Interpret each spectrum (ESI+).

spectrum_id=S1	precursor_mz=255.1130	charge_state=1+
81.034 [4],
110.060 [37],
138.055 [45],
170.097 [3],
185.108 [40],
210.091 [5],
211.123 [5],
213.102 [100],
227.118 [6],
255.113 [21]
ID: The ion is C15H15N2O2+. (p = 0.99). Elutes at 165 s.
Peak formulas, by exact mass: 81.034 C5H5O+; 110.060 C6H8NO+; 138.055 C7H8NO2+; 185.108 C12H13N2+; 210.091 C14H12NO+; 211.123 C14H15N2+; 213.102 C13H13N2O+; 227.118 C14H15N2O+; 255.113 C15H15N2O2+ precursor
Candidates for C15H14N2O2 [M+H]+, with the chance of each: 3-[2-(1H-indol-3-yl)-2-oxoethylidene]piperidin-2-one, O=C1NCCCC1=CC(=O)c1c[nH]c2ccccc12 0.25; other 0.75

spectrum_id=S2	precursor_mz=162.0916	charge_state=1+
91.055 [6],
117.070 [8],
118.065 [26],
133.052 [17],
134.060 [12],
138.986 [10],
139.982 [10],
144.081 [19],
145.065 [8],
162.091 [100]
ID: The ion is C10H12NO+. (p = 1.00). Elutes at 166 s.
Peak formulas, by exact mass: 91.055 C7H7+; 117.070 C9H9+; 118.065 C8H8N+; 133.052 C8H7NO+•; 134.060 C8H8NO+; 144.081 C10H10N+; 145.065 C10H9O+; 162.091 C10H12NO+ precursor

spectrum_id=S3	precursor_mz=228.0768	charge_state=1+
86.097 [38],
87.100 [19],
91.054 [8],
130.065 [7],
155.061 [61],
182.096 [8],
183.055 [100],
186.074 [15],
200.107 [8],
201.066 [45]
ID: C12H10N3O2+; most likely C12H9N3O2 as [M+H]+. No structure assigned. (p = 0.90). Elutes at 167 s.
Peak formulas, by exact mass: 91.054 C7H7+; 130.065 C9H8N+; 155.061 C10H7N2+; 183.055 C11H7N2O+; 201.066 C11H9N2O2+
Candidates for C12H9N3O2 [M+H]+, with the chance of each: 3-amino-4-(1H-indol-3-yl)-1H-pyrrole-2,5-dione, NC1=C(c2c[nH]c3ccccc23)C(=O)NC1=O 0.19; 1-oxo-2,9-dihydropyrido[3,4-b]indole-3-carboxamide, NC(=O)c1cc2c([nH]c3ccccc32)c(=O)[nH]1 0.13; NC(=O)c1nccc2c1[nH]c1ccc(O)cc12 (in silico) 0.04; NC(=O)c1nccc2c1[nH]c1c(O)cccc12 (in silico) 0.04; other 0.60

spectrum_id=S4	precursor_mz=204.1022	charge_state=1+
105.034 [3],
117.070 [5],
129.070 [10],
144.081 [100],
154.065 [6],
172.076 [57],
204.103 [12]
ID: The ion is C12H14NO2+. (p = 1.00). Elutes at 167 s.
Peak formulas, by exact mass: 117.070 C9H9+; 129.070 C10H9+; 144.081 C10H10N+; 154.065 C11H8N+; 172.076 C11H10NO+; 204.103 C12H14NO2+ precursor

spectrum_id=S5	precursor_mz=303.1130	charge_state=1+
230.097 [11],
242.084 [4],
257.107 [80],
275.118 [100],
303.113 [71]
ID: C19H15N2O2+; most likely C19H14N2O2 as [M+H]+. No structure assigned. Class: Harmala alkaloids. (p = 1.00). Elutes at 167 s.
Peak formulas, by exact mass: 230.097 C17H12N+; 257.107 C18H13N2+; 275.118 C18H15N2O+; 303.113 C19H15N2O2+ precursor
Candidates for C19H14N2O2 [M+H]+, with the chance of each: 1-(2-methylphenyl)-9H-pyrido[3,4-b]indole-3-carboxylic acid, Cc1ccccc1-c1nc(C(=O)O)cc2c1[nH]c1ccccc12 0.34; 1-(3-methylphenyl)-9H-pyrido[3,4-b]indole-3-carboxylic acid, Cc1cccc(-c2nc(C(=O)O)cc3c2[nH]c2ccccc23)c1 0.18; 1-(4-methylphenyl)-9H-pyrido[3,4-b]indole-3-carboxylic acid, Cc1ccc(-c2nc(C(=O)O)cc3c2[nH]c2ccccc23)cc1 0.15; 1-benzyl-9H-pyrido[3,4-b]indole-3-carboxylic acid, O=C(O)c1cc2c([nH]c3ccccc32)c(Cc2ccccc2)n1 0.05; 6-methyl-4-phenyl-9H-pyrido[3,4-b]indole-3-carboxylic acid, Cc1ccc2[nH]c3cnc(C(=O)O)c(-c4ccccc4)c3c2c1 0.03; other 0.25

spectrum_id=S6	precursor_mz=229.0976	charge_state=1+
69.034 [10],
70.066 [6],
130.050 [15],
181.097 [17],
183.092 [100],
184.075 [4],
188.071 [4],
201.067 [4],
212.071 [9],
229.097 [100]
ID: The ion is C13H13N2O2+. (p = 1.00). Elutes at 167 s.
Peak formulas, by exact mass: 69.034 C4H5O+; 70.066 C4H8N+; 183.092 C12H11N2+; 188.071 C11H10NO2+; 201.067 C11H9N2O2+; 212.071 C13H10NO2+; 229.097 C13H13N2O2+ precursor

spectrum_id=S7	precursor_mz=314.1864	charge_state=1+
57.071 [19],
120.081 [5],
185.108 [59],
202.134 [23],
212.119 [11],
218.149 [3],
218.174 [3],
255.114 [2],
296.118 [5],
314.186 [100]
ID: The ion is C18H24N3O2+. (p = 0.99). Elutes at 168 s.
Peak formulas, by exact mass: 57.071 C4H9+; 120.081 C8H10N+; 185.108 C12H13N2+; 202.134 C12H16N3+; 212.119 C13H14N3+; 314.186 C18H24N3O2+ precursor

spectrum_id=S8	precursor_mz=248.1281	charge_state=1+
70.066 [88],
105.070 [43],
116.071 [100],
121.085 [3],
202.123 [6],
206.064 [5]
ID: C14H17NO3, [M+H]+, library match (level 2). SMILES O=C(O)C1CCCN1C(=O)CCc1ccccc1. Elutes at 169 s.
Peak formulas, by exact mass: 70.066 C4H8N+ pyrrolinium (proline/pyrrolidine immonium); 105.070 C8H9+ (*CCc1ccccc1); 116.071 C5H10NO2+ (*N1CCCC1C(=O)O); 202.123 C13H16NO+

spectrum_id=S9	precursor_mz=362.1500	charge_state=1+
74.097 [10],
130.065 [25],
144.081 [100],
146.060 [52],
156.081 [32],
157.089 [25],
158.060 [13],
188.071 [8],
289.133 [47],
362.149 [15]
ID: C21H20N3O3+; most likely C21H19N3O3 as [M+H]+. No structure assigned. Class: Harmala alkaloids. (p = 0.99). Elutes at 169 s.
Peak formulas, by exact mass: 130.065 C9H8N+; 144.081 C10H10N+; 146.060 C9H8NO+; 156.081 C11H10N+; 157.089 C11H11N+•; 158.060 C10H8NO+; 188.071 C11H10NO2+; 362.149 C21H20N3O3+ precursor
Candidates for C21H19N3O3 [M+H]+, with the chance of each: Indole-3-acetyl-L-tryptophan, O=C(Cc1c[nH]c2ccccc12)NC(Cc1c[nH]c2ccccc12)C(=O)O 0.12; O=C(O)C1Cc2c([nH]c3ccccc23)C(Cc2c[nH]c3ccc(O)cc23)N1 (in silico) 0.08; O=C(O)C1Cc2c([nH]c3ccccc23)C(Cc2c(O)[nH]c3ccccc23)N1 (in silico) 0.03; other 0.77

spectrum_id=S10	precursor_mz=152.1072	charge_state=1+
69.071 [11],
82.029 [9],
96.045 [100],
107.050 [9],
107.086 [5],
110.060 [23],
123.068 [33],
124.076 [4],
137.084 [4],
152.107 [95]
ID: The ion is C9H14NO+. (p = 1.00). Elutes at 170 s.
Peak formulas, by exact mass: 69.071 C5H9+; 82.029 C4H4NO+; 96.045 C5H6NO+; 107.050 C7H7O+; 107.086 C8H11+; 110.060 C6H8NO+; 123.068 C7H9NO+•; 152.107 C9H14NO+ precursor

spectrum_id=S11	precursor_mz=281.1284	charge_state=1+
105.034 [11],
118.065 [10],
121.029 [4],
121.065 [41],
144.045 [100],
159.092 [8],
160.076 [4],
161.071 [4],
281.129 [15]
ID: C17H17N2O2+; most likely C17H16N2O2 as [M+H]+. No structure assigned. (p = 0.99). Elutes at 171 s.
Peak formulas, by exact mass: 105.034 C7H5O+; 118.065 C8H8N+; 121.065 C8H9O+; 144.045 C9H6NO+; 159.092 C10H11N2+; 160.076 C10H10NO+; 161.071 C9H9N2O+; 281.129 C17H17N2O2+ precursor
Candidates for C17H16N2O2 [M+H]+, with the chance of each: N-[2-(4-hydroxyphenyl)ethyl]-1H-indole-2-carboxamide, O=C(NCCc1ccc(O)cc1)c1cc2ccccc2[nH]1 0.42; N-[2-(4-hydroxyphenyl)ethyl]-1H-indole-3-carboxamide, O=C(NCCc1ccc(O)cc1)c1c[nH]c2ccccc12 0.04; other 0.54

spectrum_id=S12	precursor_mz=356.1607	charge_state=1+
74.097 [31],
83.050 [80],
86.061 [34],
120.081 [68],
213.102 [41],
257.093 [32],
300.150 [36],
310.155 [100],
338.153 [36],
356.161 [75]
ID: The ion is C19H22N3O4+. (p = 0.98). Elutes at 171 s.
Peak formulas, by exact mass: 74.097 C4H12N+; 83.050 C5H7O+; 86.061 C4H8NO+; 120.081 C8H10N+; 213.102 C13H13N2O+; 257.093 C14H13N2O3+; 310.155 C18H20N3O2+; 356.161 C19H22N3O4+ precursor

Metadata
Species: Bacillus subtilis
Treatment: sulfadimethoxine
Project: ChemProp2-Xenobiotic Metabolism
Keywords: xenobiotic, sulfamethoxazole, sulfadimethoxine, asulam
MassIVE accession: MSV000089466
